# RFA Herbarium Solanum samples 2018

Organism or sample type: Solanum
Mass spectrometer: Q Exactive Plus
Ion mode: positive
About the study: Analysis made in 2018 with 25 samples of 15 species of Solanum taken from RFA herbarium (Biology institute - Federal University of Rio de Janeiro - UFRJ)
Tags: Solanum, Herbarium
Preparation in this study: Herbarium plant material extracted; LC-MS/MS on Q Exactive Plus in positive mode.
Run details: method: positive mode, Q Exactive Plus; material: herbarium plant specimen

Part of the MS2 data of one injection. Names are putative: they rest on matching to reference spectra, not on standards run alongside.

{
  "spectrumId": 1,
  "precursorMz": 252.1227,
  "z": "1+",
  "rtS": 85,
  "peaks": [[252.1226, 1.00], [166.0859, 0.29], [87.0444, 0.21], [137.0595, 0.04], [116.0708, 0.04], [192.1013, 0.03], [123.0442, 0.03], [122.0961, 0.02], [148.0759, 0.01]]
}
Fragment formulas: 166.0859 C9H12NO2+, 87.0444 C4H7O2+. Likely formula C13H17NO4 ([M+H]+, ion C13H18NO4+). Estimated probability 0.82.
Possible structures for C13H17NO4 [M+H]+ (probability): 0.22 CN(C)c1ccc(C(=O)OCCCC(=O)O)cc1 (in silico); 0.78 something else

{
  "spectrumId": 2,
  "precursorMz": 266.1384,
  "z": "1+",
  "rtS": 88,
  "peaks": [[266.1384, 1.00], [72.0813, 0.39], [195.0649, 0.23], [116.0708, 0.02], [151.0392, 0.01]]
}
Fragments: 195.0649 C10H11O4+, 72.0813 C4H10N+. Composition C14H20NO4+; not identified further. Estimated probability 0.97.

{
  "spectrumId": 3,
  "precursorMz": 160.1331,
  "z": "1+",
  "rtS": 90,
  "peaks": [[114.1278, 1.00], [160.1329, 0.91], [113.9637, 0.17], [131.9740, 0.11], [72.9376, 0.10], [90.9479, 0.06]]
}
Composition C8H18NO2+; not identified further. Likely class: Carboxylic acids and derivatives. Estimated probability 1.00.

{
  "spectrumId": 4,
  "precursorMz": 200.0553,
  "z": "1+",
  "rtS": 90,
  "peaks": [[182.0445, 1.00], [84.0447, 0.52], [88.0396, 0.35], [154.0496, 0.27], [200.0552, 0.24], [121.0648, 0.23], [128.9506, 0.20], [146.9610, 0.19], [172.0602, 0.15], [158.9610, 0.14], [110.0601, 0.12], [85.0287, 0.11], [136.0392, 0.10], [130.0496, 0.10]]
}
Peaks explained: 182.0445 C8H8NO4+, 88.0396 C3H6NO2+, 84.0447 C4H6NO+. Composition C8H10NO5+; not identified further. Likely class: Carboxylic acids and derivatives. Estimated probability 0.99.

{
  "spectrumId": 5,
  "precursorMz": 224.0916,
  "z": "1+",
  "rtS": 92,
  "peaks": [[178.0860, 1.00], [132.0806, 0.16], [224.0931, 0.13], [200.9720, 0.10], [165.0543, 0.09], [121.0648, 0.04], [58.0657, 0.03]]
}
Main product ions: 178.0860 C10H12NO2+, 165.0543 C9H9O3+, 132.0806 C9H10N+. Likely formula C11H13NO4 ([M+H]+, ion C11H14NO4+). Likely class: Carboxylic acids and derivatives. Estimated probability 0.96.
Possible structures for C11H13NO4 [M+H]+ (probability): 0.34 2-(carboxymethylamino)-3-phenylpropanoic acid, O=C(O)CNC(Cc1ccccc1)C(=O)O; 0.66 something else

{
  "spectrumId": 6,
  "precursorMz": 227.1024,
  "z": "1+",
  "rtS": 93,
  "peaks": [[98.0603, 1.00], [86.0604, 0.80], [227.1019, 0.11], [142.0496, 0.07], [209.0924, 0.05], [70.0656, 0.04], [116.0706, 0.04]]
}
Peaks explained: 142.0496 C6H8NO3+, 98.0603 C5H8NO+, 86.0604 C4H8NO+. Composition C10H15N2O4+; not identified further. Likely class: Carboxylic acids and derivatives. Estimated probability 1.00.

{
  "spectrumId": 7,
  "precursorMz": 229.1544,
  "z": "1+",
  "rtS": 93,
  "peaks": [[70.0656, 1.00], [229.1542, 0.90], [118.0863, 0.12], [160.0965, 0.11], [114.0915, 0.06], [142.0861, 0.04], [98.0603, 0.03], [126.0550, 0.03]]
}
Assigned ions: 160.0965 C7H14NO3+, 118.0863 C5H12NO2+, 70.0656 C4H8N+. Likely formula C11H20N2O3 ([M+H]+, ion C11H21N2O3+). Likely class: Carboxylic acids and derivatives. Estimated probability 0.99.
Possible structures for C11H20N2O3 [M+H]+ (probability): 0.38 3-methyl-2-[(2-pyrrolidin-2-ylacetyl)amino]butanoic acid, CC(C)C(NC(=O)CC1CCCN1)C(=O)O; 0.62 something else

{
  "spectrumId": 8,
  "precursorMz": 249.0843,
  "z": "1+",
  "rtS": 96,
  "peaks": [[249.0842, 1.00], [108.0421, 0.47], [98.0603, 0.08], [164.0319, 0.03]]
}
Fragments: 108.0421 C4H7NNaO+, 98.0603 C5H8NO+. Likely formula C10H14N2O4 ([M+Na]+, ion C10H14N2NaO4+). Likely class: Carboxylic acids and derivatives. Estimated probability 0.95.

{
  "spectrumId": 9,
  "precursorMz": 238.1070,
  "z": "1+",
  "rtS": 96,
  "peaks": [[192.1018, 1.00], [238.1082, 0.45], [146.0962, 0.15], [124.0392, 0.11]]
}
Fragment formulas: 192.1018 C11H14NO2+, 146.0962 C10H12N+, 124.0392 C6H6NO2+. Likely formula C12H15NO4 ([M+H]+, ion C12H16NO4+). Likely class: Carboxylic acids and derivatives. Estimated probability 0.98.
Possible structures for C12H15NO4 [M+H]+ (probability): 0.30 1-carboxyethylphenylalanine, CC(NC(Cc1ccccc1)C(=O)O)C(=O)O; 0.70 something else

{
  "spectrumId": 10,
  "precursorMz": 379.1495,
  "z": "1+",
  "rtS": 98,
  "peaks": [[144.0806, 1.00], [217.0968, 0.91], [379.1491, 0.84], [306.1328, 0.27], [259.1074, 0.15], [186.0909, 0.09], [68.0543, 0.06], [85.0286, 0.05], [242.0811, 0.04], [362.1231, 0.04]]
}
Peaks explained: 306.1328 C16H20NO5+, 259.1074 C14H15N2O3+, 217.0968 C12H13N2O2+, 144.0806 C10H10N+. Likely formula C18H22N2O7 ([M+H]+, ion C18H23N2O7+). Likely class: Indolonaphthyridine alkaloids. Estimated probability 0.99.
Possible structures for C18H22N2O7 [M+H]+ (probability): 0.20 O=C(O)C1Cc2c(n(C3OC(CO)C(O)C(O)C3O)c3ccccc23)CN1 (in silico); 0.80 something else

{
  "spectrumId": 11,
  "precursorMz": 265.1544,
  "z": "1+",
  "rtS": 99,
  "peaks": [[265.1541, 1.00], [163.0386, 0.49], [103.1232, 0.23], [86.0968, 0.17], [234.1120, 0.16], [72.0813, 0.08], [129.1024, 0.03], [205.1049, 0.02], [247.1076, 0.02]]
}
Assigned ions: 234.1120 C13H16NO3+, 163.0386 C9H7O3+, 129.1024 C6H13N2O+, 103.1232 C5H15N2+, 86.0968 C5H12N+, 72.0813 C4H10N+. Composition C14H21N2O3+; not identified further. Likely class: Cinnamic acids and derivatives. Estimated probability 0.99.

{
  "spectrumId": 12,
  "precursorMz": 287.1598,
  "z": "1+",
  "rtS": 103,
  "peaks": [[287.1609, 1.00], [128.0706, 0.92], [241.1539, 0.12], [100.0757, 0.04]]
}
Assigned ions: 241.1539 C12H21N2O3+, 128.0706 C6H10NO2+, 100.0757 C5H10NO+. Likely formula C13H22N2O5 ([M+H]+, ion C13H23N2O5+). Likely class: Carboxylic acids and derivatives. Estimated probability 0.93.

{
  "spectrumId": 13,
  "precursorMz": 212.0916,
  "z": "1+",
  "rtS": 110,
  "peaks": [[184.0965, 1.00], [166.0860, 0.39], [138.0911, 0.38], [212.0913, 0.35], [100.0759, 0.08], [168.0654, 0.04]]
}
Assigned ions: 184.0965 C9H14NO3+, 166.0860 C9H12NO2+. Composition C10H14NO4+; not identified further. Estimated probability 1.00.

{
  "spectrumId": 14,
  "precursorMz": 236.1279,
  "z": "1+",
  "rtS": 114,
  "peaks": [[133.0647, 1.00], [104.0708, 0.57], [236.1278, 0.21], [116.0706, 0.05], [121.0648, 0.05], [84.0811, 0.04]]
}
Main product ions: 133.0647 C9H9O+, 121.0648 C8H9O+, 116.0706 C5H10NO2+, 104.0708 C4H10NO2+. Likely formula C13H17NO3 ([M+H]+, ion C13H18NO3+). Estimated probability 0.91.
Possible structures for C13H17NO3 [M+H]+ (probability): 0.07 O=C(O)CCCNCC=Cc1ccc(O)cc1 (in silico); 0.05 ethyl 2-[(2-hydroxy-2,3-dihydro-1H-inden-1-yl)amino]acetate, CCOC(=O)CNC1c2ccccc2CC1O; 0.88 something else

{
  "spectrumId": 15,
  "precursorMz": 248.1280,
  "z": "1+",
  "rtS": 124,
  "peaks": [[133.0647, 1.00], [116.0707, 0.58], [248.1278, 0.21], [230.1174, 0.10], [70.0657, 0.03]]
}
Fragments: 230.1174 C14H16NO2+, 133.0647 C9H9O+, 116.0707 C5H10NO2+. Likely formula C14H17NO3 ([M+H]+, ion C14H18NO3+). Estimated probability 0.97.

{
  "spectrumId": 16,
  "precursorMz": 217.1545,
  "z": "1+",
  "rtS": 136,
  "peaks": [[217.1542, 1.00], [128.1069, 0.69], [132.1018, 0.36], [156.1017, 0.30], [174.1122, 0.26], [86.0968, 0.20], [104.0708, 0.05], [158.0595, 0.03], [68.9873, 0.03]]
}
Main product ions: 156.1017 C8H14NO2+, 132.1018 C6H14NO2+, 128.1069 C7H14NO+. Likely formula C10H20N2O3 ([M+H]+, ion C10H21N2O3+). Likely class: Carboxylic acids and derivatives. Estimated probability 0.99.
Possible structures for C10H20N2O3 [M+H]+ (probability): 0.19 2-(3-aminobutanoylamino)-4-methylpentanoic acid, CC(C)CC(NC(=O)CC(C)N)C(=O)O; 0.10 2-(3-aminobutanoylamino)-3-methylpentanoic acid, CCC(C)C(NC(=O)CC(C)N)C(=O)O; 0.07 4-methyl-2-[3-(methylamino)propanoylamino]pentanoic acid, CNCCC(=O)NC(CC(C)C)C(=O)O (in silico); 0.64 something else

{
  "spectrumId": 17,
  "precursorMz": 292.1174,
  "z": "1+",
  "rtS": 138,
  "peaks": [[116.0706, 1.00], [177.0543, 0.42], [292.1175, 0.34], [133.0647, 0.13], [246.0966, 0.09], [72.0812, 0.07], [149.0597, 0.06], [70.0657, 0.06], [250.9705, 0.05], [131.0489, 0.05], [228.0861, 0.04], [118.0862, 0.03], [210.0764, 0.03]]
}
Fragments: 177.0543 C10H9O3+, 149.0597 C9H9O2+, 133.0647 C9H9O+, 116.0706 C5H10NO2+, 72.0812 C4H10N+, 70.0657 C4H8N+. Likely formula C15H17NO5 ([M+H]+, ion C15H18NO5+). Likely class: Carboxylic acids and derivatives. Estimated probability 0.75.

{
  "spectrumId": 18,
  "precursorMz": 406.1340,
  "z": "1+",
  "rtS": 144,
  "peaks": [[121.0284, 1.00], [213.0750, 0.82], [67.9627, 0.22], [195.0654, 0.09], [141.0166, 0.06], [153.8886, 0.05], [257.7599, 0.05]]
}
Likely formula C16H20O11 ([M+NH4]+, ion C16H24NO11+). Likely class: Organooxygen compounds. Estimated probability 0.98.

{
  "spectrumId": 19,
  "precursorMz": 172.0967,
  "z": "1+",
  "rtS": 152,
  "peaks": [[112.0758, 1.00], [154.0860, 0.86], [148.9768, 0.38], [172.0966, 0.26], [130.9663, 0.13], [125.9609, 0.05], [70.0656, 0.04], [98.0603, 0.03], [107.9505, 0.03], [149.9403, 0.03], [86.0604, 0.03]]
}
Assigned ions: 154.0860 C8H12NO2+, 112.0758 C6H10NO+, 70.0656 C4H8N+. Likely formula C8H13NO3 ([M+H]+, ion C8H14NO3+). Estimated probability 0.93.

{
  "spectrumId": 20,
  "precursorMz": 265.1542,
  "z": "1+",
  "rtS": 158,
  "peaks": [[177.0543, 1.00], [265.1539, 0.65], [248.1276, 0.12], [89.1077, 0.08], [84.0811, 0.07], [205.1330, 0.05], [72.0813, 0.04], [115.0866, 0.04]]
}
Neutral losses: H3N (ammonia) to 248.1276, C10H8O3 (a feruloyl unit) to 89.1077. Characteristic ions: 177.0543 feruloyl acylium. C14H20N2O3, seen as [M+H]+. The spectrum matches Feruloylputrescine, COc1cc(C=CC(=O)NCCCCN)ccc1O (MSI level 2). Compound class: Cinnamic acids and derivatives.

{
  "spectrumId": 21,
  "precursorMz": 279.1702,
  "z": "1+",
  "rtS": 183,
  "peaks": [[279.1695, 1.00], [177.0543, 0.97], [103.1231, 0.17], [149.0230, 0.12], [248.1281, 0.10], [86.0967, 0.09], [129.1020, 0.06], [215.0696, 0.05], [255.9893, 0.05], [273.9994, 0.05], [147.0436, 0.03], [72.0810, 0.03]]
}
Main product ions: 248.1281 C14H18NO3+, 177.0543 C10H9O3+, 149.0230 C8H5O3+, 103.1231 C5H15N2+. Likely formula C15H22N2O3 ([M+H]+, ion C15H23N2O3+). Likely class: Cinnamic acids and derivatives. Estimated probability 0.90.
Possible structures for C15H22N2O3 [M+H]+ (probability): 0.26 Feruloylcadaverine, COc1cc(C=CC(=O)NCCCCCN)ccc1O; 0.10 CNCCCCNC(=O)C=Cc1ccc(O)c(OC)c1 (in silico); 0.64 something else

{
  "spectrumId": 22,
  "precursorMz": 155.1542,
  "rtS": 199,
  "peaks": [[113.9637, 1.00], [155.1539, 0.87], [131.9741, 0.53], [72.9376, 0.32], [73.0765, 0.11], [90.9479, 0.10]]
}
No confident match or formula.

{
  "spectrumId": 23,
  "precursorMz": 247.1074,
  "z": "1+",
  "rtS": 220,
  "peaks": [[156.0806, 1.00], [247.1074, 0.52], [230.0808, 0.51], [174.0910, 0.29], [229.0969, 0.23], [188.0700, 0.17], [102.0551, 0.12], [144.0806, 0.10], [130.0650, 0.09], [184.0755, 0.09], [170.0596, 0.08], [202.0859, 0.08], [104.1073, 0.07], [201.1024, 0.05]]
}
Fragment formulas: 230.0808 C13H12NO3+, 156.0806 C11H10N+. Likely formula C13H14N2O3 ([M+H]+, ion C13H15N2O3+). Estimated probability 0.94.
Possible structures for C13H14N2O3 [M+H]+ (probability): 0.43 O=C(O)C1Cc2c([nH]c3ccccc23)C(CO)N1; 0.04 2-amino-5-(1H-indol-3-yl)-4-oxopentanoic acid, NC(CC(=O)Cc1c[nH]c2ccccc12)C(=O)O; 0.53 something else

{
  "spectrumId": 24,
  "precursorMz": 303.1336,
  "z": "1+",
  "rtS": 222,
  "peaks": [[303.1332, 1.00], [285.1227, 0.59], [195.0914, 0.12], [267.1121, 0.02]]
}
Peaks explained: 285.1227 C16H17N2O3+, 195.0914 C13H11N2+. Composition C16H19N2O4+; not identified further. Estimated probability 0.99.
Possible structures for C16H18N2O4 [M+H]+ (probability): 0.39 Aspergillspin B, OCC(O)C(O)CC(O)c1nccc2c1[nH]c1ccccc12; 0.61 something else

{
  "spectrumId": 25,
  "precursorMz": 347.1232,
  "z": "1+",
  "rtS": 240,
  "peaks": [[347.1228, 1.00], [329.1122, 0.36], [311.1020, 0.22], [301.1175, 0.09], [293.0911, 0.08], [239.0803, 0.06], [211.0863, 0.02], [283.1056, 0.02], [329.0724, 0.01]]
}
Peaks explained: 329.1122 C17H17N2O5+, 311.1020 C17H15N2O4+, 301.1175 C16H17N2O4+, 293.0911 C17H13N2O3+, 239.0803 C14H11N2O2+, 211.0863 C13H11N2O+. Likely formula C17H18N2O6 ([M+H]+, ion C17H19N2O6+). Likely class: Harmala alkaloids. Estimated probability 0.99.
Possible structures for C17H18N2O6 [M+H]+ (probability): 0.13 O=C(O)c1cc2c([nH]c3ccccc32)c(C(O)CC(O)C(O)CO)n1 (in silico); 0.04 O=C(O)C(O)CC(O)C(O)C(O)c1nccc2c1[nH]c1ccccc12 (in silico); 0.83 something else

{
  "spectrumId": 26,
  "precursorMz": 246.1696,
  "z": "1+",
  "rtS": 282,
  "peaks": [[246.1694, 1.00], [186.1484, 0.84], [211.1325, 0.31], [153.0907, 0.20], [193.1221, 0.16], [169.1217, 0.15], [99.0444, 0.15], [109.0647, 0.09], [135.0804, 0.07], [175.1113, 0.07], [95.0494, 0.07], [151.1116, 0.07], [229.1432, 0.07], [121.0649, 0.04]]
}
Main product ions: 211.1325 C12H19O3+, 193.1221 C12H17O2+, 186.1484 C10H20NO2+, 153.0907 C9H13O2+. Composition C12H24NO4+; not identified further. Estimated probability 0.99.

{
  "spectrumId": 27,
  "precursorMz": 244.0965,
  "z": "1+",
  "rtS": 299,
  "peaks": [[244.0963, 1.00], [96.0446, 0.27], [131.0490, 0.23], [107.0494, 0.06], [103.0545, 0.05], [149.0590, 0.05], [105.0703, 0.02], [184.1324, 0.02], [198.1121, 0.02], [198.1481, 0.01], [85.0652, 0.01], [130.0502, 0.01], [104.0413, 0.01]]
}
Fragments: 149.0590 C9H9O2+, 131.0490 C9H7O+, 107.0494 C7H7O+, 105.0703 C8H9+, 103.0545 C8H7+, 96.0446 C5H6NO+. Composition C14H14NO3+; not identified further. Likely class: Phenylpropanoic acids. Estimated probability 0.94.
Possible structures for C14H14NO3 [M]+ (probability): 0.30 2-(3-hydroxypyridin-1-ium-1-yl)-3-phenylpropanoate, O=C(O)C(Cc1ccccc1)[n+]1cccc(O)c1; 0.70 something else

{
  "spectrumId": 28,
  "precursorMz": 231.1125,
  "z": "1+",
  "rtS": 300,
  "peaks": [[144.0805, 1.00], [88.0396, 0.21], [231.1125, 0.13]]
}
Main product ions: 144.0805 C10H10N+, 88.0396 C3H6NO2+. Likely formula C13H14N2O2 ([M+H]+, ion C13H15N2O2+). Estimated probability 0.93.

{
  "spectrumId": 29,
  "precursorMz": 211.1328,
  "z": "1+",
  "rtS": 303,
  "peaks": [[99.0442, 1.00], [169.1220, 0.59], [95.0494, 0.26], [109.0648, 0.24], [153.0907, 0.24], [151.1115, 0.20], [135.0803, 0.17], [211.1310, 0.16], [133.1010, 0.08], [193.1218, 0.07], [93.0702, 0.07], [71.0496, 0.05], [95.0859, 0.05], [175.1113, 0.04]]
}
Assigned ions: 169.1220 C10H17O2+, 99.0442 C5H7O2+. Composition C12H19O3+; not identified further. Estimated probability 1.00.

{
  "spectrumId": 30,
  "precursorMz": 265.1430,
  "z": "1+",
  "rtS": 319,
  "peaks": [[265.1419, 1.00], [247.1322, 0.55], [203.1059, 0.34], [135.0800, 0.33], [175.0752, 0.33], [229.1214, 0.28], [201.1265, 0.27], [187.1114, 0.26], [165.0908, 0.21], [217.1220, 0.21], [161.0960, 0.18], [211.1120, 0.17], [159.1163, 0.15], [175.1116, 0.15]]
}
Main product ions: 247.1322 C15H19O3+, 229.1214 C15H17O2+, 203.1059 C13H15O2+, 201.1265 C14H17O+, 175.0752 C11H11O2+, 135.0800 C9H11O+. Likely formula C15H20O4 ([M+H]+, ion C15H21O4+). Estimated probability 0.82.
